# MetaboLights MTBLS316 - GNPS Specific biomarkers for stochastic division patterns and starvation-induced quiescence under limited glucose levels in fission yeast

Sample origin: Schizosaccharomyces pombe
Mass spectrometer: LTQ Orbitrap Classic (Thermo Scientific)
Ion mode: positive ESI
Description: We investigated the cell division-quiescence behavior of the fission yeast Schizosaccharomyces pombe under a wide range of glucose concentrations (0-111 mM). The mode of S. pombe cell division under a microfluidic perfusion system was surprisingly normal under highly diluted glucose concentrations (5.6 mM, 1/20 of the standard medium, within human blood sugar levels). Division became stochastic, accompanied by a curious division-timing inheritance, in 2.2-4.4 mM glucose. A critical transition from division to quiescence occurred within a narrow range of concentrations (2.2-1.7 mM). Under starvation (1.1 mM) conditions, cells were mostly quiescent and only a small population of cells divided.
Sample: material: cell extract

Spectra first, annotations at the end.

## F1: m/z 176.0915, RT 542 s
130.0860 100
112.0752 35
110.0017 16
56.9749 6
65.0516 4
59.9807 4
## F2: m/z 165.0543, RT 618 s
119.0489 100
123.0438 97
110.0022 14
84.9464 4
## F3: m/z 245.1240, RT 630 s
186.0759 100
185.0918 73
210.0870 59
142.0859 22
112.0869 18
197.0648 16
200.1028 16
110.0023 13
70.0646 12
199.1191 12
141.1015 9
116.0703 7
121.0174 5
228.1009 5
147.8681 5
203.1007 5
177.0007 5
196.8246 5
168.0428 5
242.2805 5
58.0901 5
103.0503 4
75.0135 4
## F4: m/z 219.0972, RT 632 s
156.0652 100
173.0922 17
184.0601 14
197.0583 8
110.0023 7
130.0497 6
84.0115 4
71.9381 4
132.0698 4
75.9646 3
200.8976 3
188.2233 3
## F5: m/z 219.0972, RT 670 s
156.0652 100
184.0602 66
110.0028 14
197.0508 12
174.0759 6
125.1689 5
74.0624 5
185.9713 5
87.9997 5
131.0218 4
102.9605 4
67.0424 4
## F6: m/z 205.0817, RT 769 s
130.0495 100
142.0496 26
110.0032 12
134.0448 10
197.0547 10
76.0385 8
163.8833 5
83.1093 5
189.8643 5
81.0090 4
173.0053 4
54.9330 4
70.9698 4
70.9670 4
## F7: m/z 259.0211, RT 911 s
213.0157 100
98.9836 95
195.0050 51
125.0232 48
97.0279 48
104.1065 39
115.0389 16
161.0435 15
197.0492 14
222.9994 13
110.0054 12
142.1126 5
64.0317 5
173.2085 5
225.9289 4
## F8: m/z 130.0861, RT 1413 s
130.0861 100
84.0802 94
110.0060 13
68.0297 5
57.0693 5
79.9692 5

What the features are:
F1 (176.0915): Likely formula C7H13NO4 ([M+H]+, ion C7H14NO4+). (p = 0.96).
Peak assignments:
- 130.0860 C6H12NO2+ loss of CH2O2
- 112.0752 C6H10NO+ loss of CH2O2 + H2O
F2 (165.0543): The ion is C9H9O3+.
Peak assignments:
- 123.0438 C7H7O2+ loss of C2H2O
- 119.0489 C8H7O+ loss of CH2O2
F3 (245.1240): Likely formula C9H16N4O4 ([M+H]+, ion C9H17N4O4+). Likely class: Carboxylic acids and derivatives. (p = 0.79).
Peak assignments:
- 210.0870 C9H12N3O3+ loss of H2O + NH3
- 203.1007 C8H15N2O4+ loss of CH2N2
- 200.1028 C8H14N3O3+ loss of CH3NO
- 199.1191 C8H15N4O2+ loss of CH2O2
- 186.0759 C8H12NO4+ loss of CH5N3
- 185.0918 C8H13N2O3+ loss of CH4N2O
- 142.0859 C7H12NO2+
- 141.1015 C7H13N2O+
- 116.0703 C5H10NO2+
- 112.0869 C5H10N3+
- 103.0503 C3H7N2O2+
- 70.0646 C4H8N+
Possible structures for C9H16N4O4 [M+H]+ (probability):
- NC(N)=NCCCC(C(=O)O)N1CCOC1=O (in silico), p=6%
- N=C(N)NCCC(O)C(C(=O)O)N1CCC1=O, p=5%
- 5-amino-8-(diaminomethylideneamino)-2,4-dioxooctanoic acid, NC(N)=NCCCC(N)C(=O)CC(=O)C(=O)O, p=5%
- other, p=84%
F4 (219.0972): Likely formula C8H14N2O5 ([M+H]+, ion C8H15N2O5+). Likely class: Carboxylic acids and derivatives.
Peak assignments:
- 184.0601 C8H10NO4+ loss of H2O + NH3
- 173.0922 C7H13N2O3+ loss of CH2O2
- 156.0652 C7H10NO3+ loss of CH5NO2
- 130.0497 C5H8NO3+ loss of C3H7NO2
F5 (219.0972): Likely formula C8H14N2O5 ([M+H]+, ion C8H15N2O5+). (p = 0.95).
Peak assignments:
- 184.0602 C8H10NO4+ loss of H2O + NH3
- 174.0759 C7H12NO4+ loss of CH3NO
- 156.0652 C7H10NO3+ loss of CH5NO2
F6 (205.0817): Likely formula C7H12N2O5 ([M+H]+, ion C7H13N2O5+).
Peak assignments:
- 142.0496 C6H8NO3+ loss of CH5NO2
- 134.0448 C4H8NO4+ loss of C3H5NO
- 130.0495 C5H8NO3+ loss of C2H5NO2
- 81.0090 C3HN2O+
- 76.0385 C2H6NO2+
Possible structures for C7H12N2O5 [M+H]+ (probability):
- Glutamylglycine, NC(CCC(=O)NCC(=O)O)C(=O)O, p=11%
- other, p=89%
F7 (259.0211): Likely formula C6H11O9P ([M+H]+, ion C6H12O9P+).
Peak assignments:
- 222.9994 C6H8O7P+ loss of 2 H2O
- 213.0157 C5H10O7P+ loss of CH2O2
- 195.0050 C5H8O6P+ loss of CH2O2 + H2O
- 161.0435 C6H9O5+ loss of H3PO4
- 125.0232 C6H5O3+
- 115.0389 C5H7O3+
- 98.9836 H4O4P+
- 97.0279 C5H5O2+
Possible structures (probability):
- O=C(O)C(O)CC(O)C(=O)COP(=O)(O)O as [M+H]+ (in silico), p=10%
- 6-O-phosphono-glucono-1,5-lactone, O=C1OC(COP(=O)(O)O)C(O)C(O)C1O as [M+H]+, p=7%
- 6-phosphogluconic acid, O=C(O)C(O)C(O)C(O)C(O)COP(=O)(O)O as [M+H-H2O]+, p=3%
- other, p=80%
F8 (130.0861): Likely formula C6H11NO2 ([M+H]+, ion C6H12NO2+). (p = 0.94).
Peak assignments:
- 130.0861 C6H12NO2+ (precursor)
- 84.0802 C5H10N+ loss of CH2O2
- 57.0693 C4H9+ loss of C2H3NO2
Possible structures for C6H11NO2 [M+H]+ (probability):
- cycloleucine, NC1(C(=O)O)CCCC1, p=36%
- other, p=64%
